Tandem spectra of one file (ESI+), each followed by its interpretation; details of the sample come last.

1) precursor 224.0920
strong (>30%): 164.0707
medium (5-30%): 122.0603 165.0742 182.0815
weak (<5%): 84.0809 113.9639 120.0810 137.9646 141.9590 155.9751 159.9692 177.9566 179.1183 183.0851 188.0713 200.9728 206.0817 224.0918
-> Composition C11H14NO4+; not identified further. Likely class: Phenylpropanoic acids. Confidence 1.00. It comes off at 142 s.

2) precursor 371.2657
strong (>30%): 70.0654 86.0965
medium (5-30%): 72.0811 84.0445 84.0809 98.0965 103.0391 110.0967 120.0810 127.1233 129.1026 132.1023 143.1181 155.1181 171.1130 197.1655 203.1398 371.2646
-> Best ion formula, uncertain: C18H35N4O4+. Confidence 0.55. It comes off at 139 s.

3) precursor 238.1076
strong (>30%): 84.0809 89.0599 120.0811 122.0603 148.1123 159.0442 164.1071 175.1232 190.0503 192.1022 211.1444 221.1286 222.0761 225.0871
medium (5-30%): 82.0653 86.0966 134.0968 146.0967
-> Composition C12H16NO4+; not identified further. Confidence 0.99. It comes off at 143 s.
Ranked candidates for C12H15NO4 [M+H]+: CC1OC(=O)C(n2c(C=O)ccc2CO)C1C 0.10; Cc1ccc(C=O)n1CCCCC(=O)C(=O)O (in silico) 0.06; CC1OC(=O)Cn2c(C=O)ccc2C(O)C1C 0.05; other 0.79
